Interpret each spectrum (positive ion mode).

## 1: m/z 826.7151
808.7043 999 (C49H94NO7+ loss of H2O)
826.7154 495 (C49H96NO8+ precursor)
646.6517 442 (C43H84NO2+)
264.2684 187 (C18H34N+)
628.6407 129 (C43H82NO+)
664.6612 55 (C43H86NO3+)
ID: Ion C49H96NO8+, likely [M+H]+ of C49H95NO8; structure open. Likely class: Sphingolipids. Retention time: 517 s.

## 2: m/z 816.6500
675.6293 999 (C44H83O4+)
184.0727 240 (C5H15NO4P+)
654.6656 53
ID: Precursor ion composition C46H91NO8P+; no structure assigned. Retention time: 519 s.

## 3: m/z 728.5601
728.5574 999 (C41H79NO7P+ precursor)
339.2894 436 (C21H39O3+)
390.2787 248
587.5370 134 (C39H71O3+)
450.5018 72 (C31H64N+)
292.2968 29
338.2107 22
710.5905 22
308.2975 21
726.2051 18
310.3098 18 (C20H40NO+)
ID: Ion C41H79NO7P+, likely [M+H]+ of C41H78NO7P; structure open. Likely class: Glycerophospholipids. Retention time: 520 s.

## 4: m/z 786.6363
786.6398 999 (C45H89NO7P+ precursor)
395.3536 349
392.2936 164
645.6190 135 (C43H81O3+)
397.3704 57 (C28H47N+•)
339.2888 25 (C21H39O3+)
390.2826 25
518.3664 24
448.3572 19 (C24H51NO4P+)
184.0742 17 (C12H10NO+)
307.3001 14 (C21H39O+)
ID: Ion C45H89NO7P+, likely [M+H]+ of C45H88NO7P; structure open. Likely class: Glycerophospholipids. Retention time: 521 s.

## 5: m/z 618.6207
618.6162 999 (C41H80NO2+ precursor)
264.2669 332 (C18H34N+)
600.6085 110 (C41H78NO+ loss of H2O)
282.2797 57 (C18H36NO+)
252.2682 40 (C17H34N+)
340.3958 32
250.2502 28
588.6071 25 (C40H78NO+ loss of CH2O)
560.5593 14
ID: Ion formula C41H80NO2+; adduct and structure open. Likely class: Sphingolipids. Retention time: 523 s.

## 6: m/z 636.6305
618.6186 999 (C41H80NO2+ loss of H2O)
264.2669 400 (C18H34N+)
636.6295 312 (C41H82NO3+ precursor)
600.6047 81 (C41H78NO+ loss of 2 H2O)
282.2784 47 (C18H36NO+)
ID: Head-group and chain ions give ceramide: Cer 18:1;O2/23:0, C41H81NO3, [M+H]+. Retention time: 523 s.

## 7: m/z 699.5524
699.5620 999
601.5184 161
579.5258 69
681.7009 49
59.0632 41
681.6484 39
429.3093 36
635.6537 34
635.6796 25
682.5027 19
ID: Unknown. Retention time: 524 s.

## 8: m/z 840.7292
822.7202 999 (C50H96NO7+ loss of H2O)
840.7298 515 (C50H98NO8+ precursor)
660.6649 415 (C44H86NO2+)
264.2692 169 (C18H34N+)
642.6584 106
678.6717 52 (C44H88NO3+)
ID: Ion C50H98NO8+, likely [M+H]+ of C50H97NO8; structure open. Likely class: Sphingolipids. Retention time: 529 s.

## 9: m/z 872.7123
872.7107 999 (C50H99NO8P+ precursor)
184.0724 196 (C5H15NO4P+)
869.9260 57
608.4642 18 (C32H67NO7P+)
124.9996 18 (C2H6O4P+)
184.9624 9
ID: phosphatidylcholine; PC 42:1; C50H98NO8P; [M+H]+. Retention time: 530 s.

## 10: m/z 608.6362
608.6365 999 (C40H82NO2+ precursor)
590.6248 300 (C40H80NO+ loss of H2O)
268.3001 226 (C18H38N+)
340.3585 78 (C22H46NO+)
286.3089 37 (C18H40NO+)
550.5929 15 (C37H76NO+ loss of C3H6O)
ID: Ion C40H82NO2+, likely [M+H]+ of C40H81NO2; structure open. Likely class: Fatty Acyls. Retention time: 536 s.
Ranked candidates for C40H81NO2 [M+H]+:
- N-[(2S,3R)-3-hydroxyoctadecan-2-yl]docosanamide, CCCCCCCCCCCCCCCCCCCCCC(=O)NC(C)C(O)CCCCCCCCCCCCCCC: 30%
- CCCCCCCCCCCCCCCCCCCCCC(=O)NC(CO)CCCCCCCCCCCCCCCC (in silico): 5%
- not listed: 65%

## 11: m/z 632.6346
632.6345 999 (C42H82NO2+ precursor)
264.2684 413 (C18H34N+)
354.4081 152 (C24H52N+)
614.6285 88
282.2794 56 (C18H36NO+)
252.2681 33 (C17H34N+)
602.6208 22 (C41H80NO+ loss of CH2O)
ID: Ion formula C42H82NO2+; adduct and structure open. Likely class: Sphingolipids. Retention time: 536 s.

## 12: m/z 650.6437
632.6356 999 (C42H82NO2+ loss of H2O)
264.2687 418 (C18H34N+)
650.6461 286 (C42H84NO3+ precursor)
614.6236 112 (C42H80NO+ loss of 2 H2O)
282.2786 67 (C18H36NO+)
ID: Fragments are those of a ceramide. Mass fits Cer 18:1;O2/24:0, C42H83NO3, as [M+H]+. Retention time: 536 s.

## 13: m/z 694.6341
659.5984 999 (C43H79O4+ loss of H2O + NH3)
579.5336 789 (C37H71O4+)
694.6357 740 (C43H84NO5+ precursor)
395.3529 326 (C25H47O3+)
339.2897 291 (C21H39O3+)
393.3378 78 (C25H45O3+)
677.6049 72 (C43H81O5+ loss of NH3)
341.3049 64 (C21H41O3+)
423.3853 60 (C27H51O3+)
ID: Lipid: DG 18:1_22:1 (C43H80O5, [M+NH4]+). Retention time: 537 s.

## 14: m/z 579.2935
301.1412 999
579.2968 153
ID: Ion formula C32H44NaO8+; adduct and structure open. Retention time: 541 s.

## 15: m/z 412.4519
412.4523 999 (C27H58NO+ precursor)
300.3264 169 (C19H42NO+)
282.3164 130 (C19H40N+)
284.3305 60 (C19H42N+)
283.3248 25
368.4294 8
366.4161 7
ID: Ion C27H58NO+, likely [M]+ of C27H58NO; structure open. Likely class: Organonitrogen compounds. Retention time: 543 s.

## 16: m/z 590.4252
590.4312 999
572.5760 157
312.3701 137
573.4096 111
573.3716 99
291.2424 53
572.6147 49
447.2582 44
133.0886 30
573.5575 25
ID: No confident match or formula. Retention time: 546 s.

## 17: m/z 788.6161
788.6214 999 (C44H87NO8P+ precursor)
184.0728 137 (C5H15NO4P+)
603.5335 102 (C39H71O4+)
647.6315 8 (C43H83O3+)
ID: [M+H]+ of PC 36:1, C44H86NO8P (rule-based lipid annotation). Retention time: 547 s.

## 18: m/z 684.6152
684.6138 999 (C41H82NO6+ precursor)
411.3478 936 (C25H47O4+)
551.5042 598 (C35H67O4+)
383.3158 157 (C23H43O4+)
579.5349 154 (C37H71O4+)
ID: Lipid: TG 38:0 (C41H78O6, [M+NH4]+). Retention time: 549 s.

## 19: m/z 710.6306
710.6293 999 (C43H84NO6+ precursor)
577.5202 927 (C37H69O4+)
437.3636 920 (C27H49O4+)
411.3477 564 (C25H47O4+)
549.4883 143 (C35H65O4+)
439.3789 88 (C27H51O4+)
465.3929 46 (C29H53O4+)
ID: [M+NH4]+ of TG 40:1, C43H80O6 (rule-based lipid annotation). Retention time: 550 s.

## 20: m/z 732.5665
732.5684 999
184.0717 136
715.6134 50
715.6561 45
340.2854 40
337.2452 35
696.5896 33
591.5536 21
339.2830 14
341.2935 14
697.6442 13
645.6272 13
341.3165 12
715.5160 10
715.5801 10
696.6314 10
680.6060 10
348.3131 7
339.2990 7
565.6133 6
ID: Unassigned. Retention time: 555 s.

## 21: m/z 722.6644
687.6284 999 (C45H83O4+ loss of H2O + NH3)
722.6604 648 (C45H88NO5+ precursor)
423.3828 382 (C27H51O3+)
339.2891 322 (C21H39O3+)
705.6391 92 (C45H85O5+ loss of NH3)
ID: DG 18:1_24:1, C45H84O5, [M+NH4]+; diacylglycerol by its class-specific fragments. Retention time: 559 s.

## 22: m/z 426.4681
426.4671 999 (C28H60NO+ precursor)
338.3784 220 (C23H48N+ loss of C5H12O)
356.3886 133 (C23H50NO+ loss of C5H10)
339.3857 25
340.3932 21 (C23H50N+ loss of C5H10O)
382.4371 10
ID: Ion formula C28H60NO+; adduct and structure open. Likely class: Organonitrogen compounds. Retention time: 564 s.

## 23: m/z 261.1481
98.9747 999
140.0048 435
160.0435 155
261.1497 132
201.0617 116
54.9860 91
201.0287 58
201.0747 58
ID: Unassigned. Retention time: 566 s.

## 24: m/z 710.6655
675.6318 999 (C44H83O4+ loss of H2O + NH3)
710.6669 596 (C44H88NO5+ precursor)
411.3849 412 (C26H51O3+)
339.2886 310 (C21H39O3+)
693.6365 63 (C44H85O5+ loss of NH3)
ID: diacylglycerol; DG 18:1_23:0; C44H84O5; [M+NH4]+. Retention time: 570 s.

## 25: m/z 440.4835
440.4826 999 (C29H62NO+ precursor)
328.3586 155 (C21H46NO+)
310.3469 135 (C21H44N+)
312.3631 66 (C21H46N+)
311.3559 20
396.4545 9 (C27H58N+ loss of C2H4O)
286.3104 8 (C18H40NO+)
ID: Ion formula C29H62NO+; adduct and structure open. Retention time: 574 s.

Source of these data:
Organism or sample type: Mus musculus
Strain: C57BL/6
Material: dorsal root ganglia
Treatment: control diet
Time: 16 weeks of age
Title: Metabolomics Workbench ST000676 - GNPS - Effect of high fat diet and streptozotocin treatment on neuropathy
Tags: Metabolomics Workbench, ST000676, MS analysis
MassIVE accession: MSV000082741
